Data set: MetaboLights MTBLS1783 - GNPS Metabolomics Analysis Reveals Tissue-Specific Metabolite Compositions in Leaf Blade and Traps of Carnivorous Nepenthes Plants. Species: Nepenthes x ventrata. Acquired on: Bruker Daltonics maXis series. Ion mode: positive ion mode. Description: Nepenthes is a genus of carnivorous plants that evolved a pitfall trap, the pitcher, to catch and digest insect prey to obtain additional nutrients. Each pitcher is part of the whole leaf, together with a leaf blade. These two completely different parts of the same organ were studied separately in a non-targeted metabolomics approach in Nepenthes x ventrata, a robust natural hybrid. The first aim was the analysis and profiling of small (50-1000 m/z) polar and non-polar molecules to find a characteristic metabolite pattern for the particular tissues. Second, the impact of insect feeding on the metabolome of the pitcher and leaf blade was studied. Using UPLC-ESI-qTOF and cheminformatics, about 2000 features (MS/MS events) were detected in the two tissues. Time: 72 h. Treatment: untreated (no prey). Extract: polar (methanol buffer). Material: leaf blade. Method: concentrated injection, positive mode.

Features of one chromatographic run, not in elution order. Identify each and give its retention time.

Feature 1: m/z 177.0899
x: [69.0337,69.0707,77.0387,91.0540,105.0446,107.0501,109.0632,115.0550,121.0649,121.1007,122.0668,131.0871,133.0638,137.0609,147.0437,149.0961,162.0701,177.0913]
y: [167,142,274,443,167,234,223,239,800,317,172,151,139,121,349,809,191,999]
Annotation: Ion formula C11H13O2+; adduct and structure open. Confidence 1.00. Retention time: 1546 s.
Assigned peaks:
  177.0913 = C11H13O2+ (precursor)
  149.0961 = C10H13O+ (loss of CO)
  147.0437 = C9H7O2+ (loss of C2H6)
  133.0638 = C9H9O+ (loss of C2H4O)
  121.1007 = C9H13+ (loss of C2O2)
  121.0649 = C8H9O+ (loss of C3H4O)
  91.0540 = C7H7+ (loss of C4H6O2)
  77.0387 = C6H5+
  69.0337 = C4H5O+

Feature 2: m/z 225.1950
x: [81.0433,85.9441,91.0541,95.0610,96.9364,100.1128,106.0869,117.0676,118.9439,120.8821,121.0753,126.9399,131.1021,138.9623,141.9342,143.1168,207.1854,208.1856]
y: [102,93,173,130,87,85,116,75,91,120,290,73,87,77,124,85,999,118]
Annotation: Likely formula C13H24N2O ([M+H]+, ion C13H25N2O+). Confidence 0.94. Retention time: 1620 s.
Assigned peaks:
  207.1854 = C13H23N2+ (loss of H2O)
  143.1168 = C7H15N2O+ (loss of C6H10)
  121.0753 = C7H9N2+
  95.0610 = C5H7N2+
  91.0541 = C7H7+

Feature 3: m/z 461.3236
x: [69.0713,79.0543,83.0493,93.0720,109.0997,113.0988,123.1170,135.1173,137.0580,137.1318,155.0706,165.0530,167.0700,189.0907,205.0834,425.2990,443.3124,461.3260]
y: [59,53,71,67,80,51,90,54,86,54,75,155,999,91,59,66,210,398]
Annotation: Ion formula C28H45O5+; adduct and structure open. Confidence 0.94. Retention time: 1233 s.
Assigned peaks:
  461.3260 = C28H45O5+ (precursor)
  443.3124 = C28H43O4+ (loss of H2O)
  189.0907 = C12H13O2+
  167.0700 = C9H11O3+
  165.0530 = C9H9O3+
  155.0706 = C8H11O3+
  137.1318 = C10H17+
  123.1170 = C9H15+
  83.0493 = C5H7O+
  79.0543 = C6H7+

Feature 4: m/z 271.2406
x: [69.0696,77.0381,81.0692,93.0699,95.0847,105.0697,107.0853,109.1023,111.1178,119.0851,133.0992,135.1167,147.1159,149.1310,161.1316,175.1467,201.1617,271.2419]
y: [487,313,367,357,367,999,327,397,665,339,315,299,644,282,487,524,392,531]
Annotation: Ion formula C20H31+; adduct and structure open. Confidence 1.00. Retention time: 1472 s.
Assigned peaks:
  271.2419 = C20H31+ (precursor)
  175.1467 = C13H19+ (loss of C7H12)
  161.1316 = C12H17+
  149.1310 = C11H17+
  147.1159 = C11H15+
  135.1167 = C10H15+
  119.0851 = C9H11+
  107.0853 = C8H11+
  105.0697 = C8H9+
  95.0847 = C7H11+
  93.0699 = C7H9+
  81.0692 = C6H9+
  77.0381 = C6H5+
  69.0696 = C5H9+

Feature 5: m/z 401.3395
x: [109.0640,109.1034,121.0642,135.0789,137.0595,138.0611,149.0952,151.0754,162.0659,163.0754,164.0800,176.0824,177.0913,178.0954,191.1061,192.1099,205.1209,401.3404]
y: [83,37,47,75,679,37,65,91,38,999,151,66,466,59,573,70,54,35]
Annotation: Ion formula C27H45O2+; adduct and structure open. Confidence 0.99. Retention time: 1546 s.
Assigned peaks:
  401.3404 = C27H45O2+ (precursor)
  205.1209 = C13H17O2+
  191.1061 = C12H15O2+
  163.0754 = C10H11O2+
  151.0754 = C9H11O2+
  149.0952 = C10H13O+
  137.0595 = C8H9O2+
  135.0789 = C9H11O+
  121.0642 = C8H9O+
  109.0640 = C7H9O+

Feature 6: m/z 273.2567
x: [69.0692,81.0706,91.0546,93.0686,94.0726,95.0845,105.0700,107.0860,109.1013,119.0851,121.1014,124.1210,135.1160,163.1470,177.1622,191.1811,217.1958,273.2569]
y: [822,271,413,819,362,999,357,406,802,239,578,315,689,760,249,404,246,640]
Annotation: Ion formula C20H33+; adduct and structure open. Confidence 1.00. Retention time: 1501 s.
Assigned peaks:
  273.2569 = C20H33+ (precursor)
  177.1622 = C13H21+ (loss of C7H12)
  163.1470 = C12H19+
  135.1160 = C10H15+
  121.1014 = C9H13+
  119.0851 = C9H11+
  109.1013 = C8H13+
  107.0860 = C8H11+
  105.0700 = C8H9+
  95.0845 = C7H11+
  93.0686 = C7H9+
  91.0546 = C7H7+
  69.0692 = C5H9+

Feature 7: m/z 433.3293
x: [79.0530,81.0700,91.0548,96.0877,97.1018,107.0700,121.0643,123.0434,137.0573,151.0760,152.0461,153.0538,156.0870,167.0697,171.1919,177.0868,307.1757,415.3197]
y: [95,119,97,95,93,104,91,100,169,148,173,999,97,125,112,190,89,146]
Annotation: Ion formula C27H45O4+; adduct and structure open. Confidence 0.96. Retention time: 1483 s.
Structure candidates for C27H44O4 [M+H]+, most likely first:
  Cc1cc(O)cc2c1OC(C)(CCCC(C)CCCC(C)CCCC(C)C(=O)O)CC2, p=0.20
  CCCCOC1=C(OC)C(=O)C(C)C(CC=C(C)CCC=C(C)CCC=C(C)C)C1O, p=0.03
  not listed, p=0.77
Assigned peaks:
  415.3197 = C27H43O3+ (loss of H2O)
  167.0697 = C9H11O3+
  153.0538 = C8H9O3+
  152.0461 = C8H8O3+•
  123.0434 = C7H7O2+
  121.0643 = C8H9O+
  107.0700 = C4H11O3+
  91.0548 = C7H7+
  81.0700 = C6H9+
  79.0530 = C6H7+

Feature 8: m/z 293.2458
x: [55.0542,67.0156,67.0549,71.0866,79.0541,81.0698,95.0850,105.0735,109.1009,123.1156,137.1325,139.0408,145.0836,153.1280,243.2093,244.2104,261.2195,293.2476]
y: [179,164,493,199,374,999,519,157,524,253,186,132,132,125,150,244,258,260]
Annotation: Ion formula C19H33O2+; adduct and structure open. Confidence 1.00. Retention time: 1567 s.
Assigned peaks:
  293.2476 = C19H33O2+ (precursor)
  261.2195 = C18H29O+ (loss of CH4O)
  243.2093 = C18H27+ (loss of CH6O2)
  137.1325 = C10H17+
  123.1156 = C9H15+
  109.1009 = C8H13+
  95.0850 = C7H11+
  81.0698 = C6H9+
  79.0541 = C6H7+
  67.0549 = C5H7+
  55.0542 = C4H7+
